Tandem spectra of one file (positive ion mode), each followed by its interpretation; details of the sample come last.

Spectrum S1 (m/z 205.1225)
105.0700   2 C8H9+ (loss of C5H8O2), 119.0857   2 C9H11+ (loss of C4H6O2), 131.0857   3 C10H11+ (loss of C3H6O2), 145.1013   6 C11H13+ (loss of C2H4O2), 159.0806   2 C11H11O+ (loss of C2H6O), 159.1170   9 C12H15+ (loss of CH2O2), 163.1119   4 C11H15O+ (loss of C2H2O), 177.1274   3 C12H17O+ (loss of CO), 187.1118   11 C13H15O+ (loss of H2O), 205.1224   100 C13H17O2+ (precursor)
-> Composition C13H17O2+; not identified further. Retention time: 359 s.

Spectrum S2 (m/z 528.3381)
89.0599   11 C4H9O2+, 133.0861   9, 183.1019   5 C10H15O3+, 201.1124   100 C10H17O4+, 245.1387   20 C12H21O5+, 289.1650   19 C14H25O6+, 333.1912   9, 377.2176   5, 465.2701   19 C22H41O10+ (loss of C2H9NO), 528.3409   13 C24H50NO11+ (precursor)
-> C24H50NO11+; most likely C24H46O11 as [M+NH4]+. No structure assigned. Retention time: 359 s.

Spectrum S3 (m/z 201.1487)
79.0545   15 C6H7+ (loss of C5H14O3), 81.0701   40 C6H9+ (loss of C5H12O3), 93.0699   40 C7H9+ (loss of C4H12O3), 95.0856   25 C7H11+ (loss of C4H10O3), 97.0649   23 C6H9O+ (loss of C5H12O2), 97.1012   20 C7H13+ (loss of C4H8O3), 111.1169   14 C8H15+ (loss of C3H6O3), 121.1012   65 C9H13+ (loss of C2H8O3), 139.1118   100 C9H15O+ (loss of C2H6O2), 201.1485   62 C11H21O3+ (precursor)
-> Composition C11H21O3+; not identified further. Retention time: 360 s.

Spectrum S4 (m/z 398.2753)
89.0597   27 C4H9O2+, 97.1012   25 C7H13+, 125.0961   46 C8H13O+, 133.0859   15, 143.1067   9 C8H15O2+, 169.1223   100 C10H17O2+, 187.1328   18 C10H19O3+, 231.1591   14, 275.1853   12, 363.2378   30 C18H35O7+ (loss of H2O + NH3)
-> C18H40NO8+; most likely C18H36O8 as [M+NH4]+. No structure assigned. Retention time: 362 s.

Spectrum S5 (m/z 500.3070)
83.0857   6 C6H11+, 89.0599   10 C4H9O2+, 133.0860   6, 183.1018   6 C10H15O3+, 201.1123   100 C10H17O4+, 245.1387   17 C12H21O5+, 289.1649   15, 333.1912   7, 465.2699   8 C22H41O10+ (loss of H2O + NH3)
-> C22H46NO11+; most likely C22H42O11 as [M+NH4]+. No structure assigned. Retention time: 362 s.

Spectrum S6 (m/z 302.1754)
107.0492   9 C7H7O+ (loss of C11H17NO2), 135.0805   100 C9H11O+ (loss of C9H13NO2), 267.1384   12 C18H19O2+ (loss of H2O + NH3), 302.1757   57 C18H24NO3+ (precursor)
-> Composition C18H24NO3+; not identified further. Retention time: 362 s.

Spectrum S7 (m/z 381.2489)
81.0701   9 C6H9+, 89.0598   30 C4H9O2+, 97.1013   31 C7H13+, 99.0441   10 C5H7O2+, 107.0856   10 C8H11+, 125.0962   47 C8H13O+, 133.0860   14, 169.1224   100 C10H17O2+, 187.1329   17 C10H19O3+ (loss of C8H18O5), 231.1591   11 C12H23O4+ (loss of C6H14O4)
-> Composition C18H37O8+; not identified further. Retention time: 364 s.

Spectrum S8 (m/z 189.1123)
83.0856   100 C6H11+ (loss of C3H6O4), 93.0699   5 C7H9+ (loss of C2H8O4), 111.0804   68 C7H11O+ (loss of C2H6O3), 121.0648   4 C8H9O+ (loss of CH8O3), 129.0910   6 C7H13O2+ (loss of C2H4O2), 139.0753   27 C8H11O2+ (loss of CH6O2), 143.1066   11 C8H15O2+ (loss of CH2O2), 157.0859   28 C8H13O3+ (loss of CH4O), 189.1122   32 C9H17O4+ (precursor)
-> Composition C9H17O4+; not identified further. Retention time: 364 s.

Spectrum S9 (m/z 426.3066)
89.0599   45 C4H9O2+, 120.0810   33, 125.0962   41 C8H13O+, 133.0861   25, 169.1225   100 C10H17O2+, 187.0967   30 C9H15O4+, 187.1331   23 C10H19O3+, 275.1863   22, 363.2381   70 C18H35O7+ (loss of C2H9NO), 391.1760   28
-> Composition C20H44NO8+; not identified further. Retention time: 364 s.

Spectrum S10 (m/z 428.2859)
89.0598   100 C4H9O2+, 97.0649   19 C6H9O+, 99.0441   14 C5H7O2+, 115.0755   38 C6H11O2+, 129.0911   84 C7H13O2+, 133.0860   65, 141.0911   70 C8H13O2+, 177.1123   24 C8H17O4+, 203.1276   15 C10H19O4+, 379.2330   38 C18H35O8+ (loss of CH7NO)
-> C19H42NO9+; most likely C19H38O9 as [M+NH4]+. No structure assigned. Retention time: 366 s.

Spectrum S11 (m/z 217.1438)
83.0857   100 C6H11+ (loss of C5H10O4), 93.0700   14 C7H9+ (loss of C4H12O4), 99.0441   39 C5H7O2+ (loss of C6H14O2), 111.0805   44 C7H11O+ (loss of C4H10O3), 129.0911   17 C7H13O2+ (loss of C4H8O2), 143.0858   11, 155.1068   72 C9H15O2+ (loss of C2H6O2), 157.1011   13, 171.1169   17, 217.1434   46 C11H21O4+ (precursor)
-> Composition C11H21O4+; not identified further. Retention time: 366 s.

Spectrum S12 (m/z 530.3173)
89.0598   15 C4H9O2+, 111.0441   9 C6H7O2+, 133.0860   9, 155.0703   28 C8H11O3+, 173.0809   6 C8H13O4+, 187.0965   100 C9H15O4+
-> C23H48NO12+; most likely C23H44O12 as [M+NH4]+. No structure assigned. Retention time: 367 s.

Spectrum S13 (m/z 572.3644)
89.0598   19 C4H9O2+, 133.0860   13, 183.1018   6 C10H15O3+, 201.1122   100 C10H17O4+, 245.1387   22 C12H21O5+, 289.1648   22 C14H25O6+, 333.1912   10, 377.2170   5, 509.2959   15 C24H45O11+ (loss of C2H9NO), 572.3671   14 C26H54NO12+ (precursor)
-> C26H54NO12+; most likely C26H50O12 as [M+NH4]+. No structure assigned. Retention time: 367 s.

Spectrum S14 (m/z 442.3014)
89.0596   30 C4H9O2+, 97.1011   24 C7H13+, 99.0439   7 C5H7O2+, 125.0960   40 C8H13O+, 133.0858   17, 143.1066   9 C8H15O2+, 169.1221   100 C10H17O2+, 187.1326   15 C10H19O3+, 231.1590   14 C12H23O4+, 407.2637   18 C20H39O8+ (loss of H2O + NH3)
-> C20H44NO9+; most likely C20H40O9 as [M+NH4]+. No structure assigned. Retention time: 370 s.

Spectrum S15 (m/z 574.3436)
89.0598   19 C4H9O2+, 111.0441   9 C6H7O2+, 133.0859   13, 155.0703   29 C8H11O3+, 173.0809   6 C8H13O4+, 187.0965   100 C9H15O4+
-> C25H52NO13+; most likely C25H48O13 as [M+NH4]+. No structure assigned. Retention time: 374 s.

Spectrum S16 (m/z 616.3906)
89.0599   55 C4H9O2+, 125.0962   13 C8H13O+, 133.0861   39, 201.1123   100 C10H17O4+, 215.1282   44 C11H19O4+, 216.1316   27, 245.1387   40 C12H21O5+, 289.1649   42 C14H25O6+, 290.1682   16, 553.3222   11 C26H49O12+ (loss of C2H9NO)
-> C28H58NO13+; most likely C28H54O13 as [M+NH4]+. No structure assigned. Retention time: 374 s.

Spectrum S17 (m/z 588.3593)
83.0857   8 C6H11+, 89.0598   22 C4H9O2+, 111.0805   4 C7H11O+, 133.0860   14, 183.1017   9 C10H15O3+, 201.1122   100 C10H17O4+, 245.1386   24 C12H21O5+, 289.1647   20 C14H25O6+, 333.1911   10, 377.2171   5
-> C26H54NO13+; most likely C26H50O13 as [M+NH4]+. No structure assigned. Class: Fatty Acyls. Retention time: 376 s.
Candidates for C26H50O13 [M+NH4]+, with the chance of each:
  O=C(CCCCCCC(=O)OCCOCCOCCOCCOCCO)OCCOCCOCCOCCO (in silico) 0.19
  other 0.81

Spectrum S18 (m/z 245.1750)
79.0544   20 C6H7+ (loss of C7H18O4), 81.0701   35 C6H9+ (loss of C7H16O4), 93.0700   51 C7H9+ (loss of C6H16O4), 95.0856   24 C7H11+ (loss of C6H14O4), 97.0649   27 C6H9O+ (loss of C7H16O3), 99.0441   23 C5H7O2+ (loss of C8H18O2), 121.1012   71 C9H13+ (loss of C4H12O4), 139.1118   92 C9H15O+ (loss of C4H10O3), 183.1380   100 C11H19O2+ (loss of C2H6O2), 245.1749   76 C13H25O4+ (precursor)
-> Composition C13H25O4+; not identified further. Retention time: 376 s.

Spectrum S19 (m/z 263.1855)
81.0700   26 C6H9+ (loss of C7H18O5), 89.0597   16 C4H9O2+ (loss of C9H18O3), 93.0699   30 C7H9+ (loss of C6H18O5), 95.0855   16 C7H11+ (loss of C6H16O5), 97.0648   18 C6H9O+ (loss of C7H18O4), 97.1012   12 C7H13+ (loss of C6H14O5), 121.1012   54 C9H13+ (loss of C4H14O5), 139.1118   89 C9H15O+ (loss of C4H12O4), 183.1380   86 C11H19O2+ (loss of C2H8O3), 245.1749   100 C13H25O4+ (loss of H2O)
-> C13H27O5+; most likely C13H26O5 as [M+H]+. No structure assigned. Retention time: 376 s.
Candidates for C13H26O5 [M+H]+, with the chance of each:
  O=C(CCCCCCCCO)OCCOCCO (in silico) 0.13
  other 0.87

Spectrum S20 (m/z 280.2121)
81.0700   9 C6H9+ (loss of C7H21NO5), 89.0598   7 C4H9O2+ (loss of C9H21NO3), 93.0699   9 C7H9+ (loss of C6H21NO5), 97.0648   6 C6H9O+ (loss of C7H21NO4), 121.1012   21 C9H13+ (loss of C4H17NO5), 139.1117   42 C9H15O+ (loss of C4H15NO4), 157.1223   5, 183.1380   39 C11H19O2+ (loss of C2H11NO3), 201.1484   5 C11H21O3+ (loss of C2H9NO2), 245.1749   100 C13H25O4+ (loss of H2O + NH3)
-> C13H30NO5+; most likely C13H26O5 as [M+NH4]+. No structure assigned. Retention time: 377 s.
Candidates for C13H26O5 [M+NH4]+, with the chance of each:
  O=C(CCCCCCCCO)OCCOCCO (in silico) 0.14
  other 0.86

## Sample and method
Source given for the study: environmental samples
MS platform: Q Exactive
Material: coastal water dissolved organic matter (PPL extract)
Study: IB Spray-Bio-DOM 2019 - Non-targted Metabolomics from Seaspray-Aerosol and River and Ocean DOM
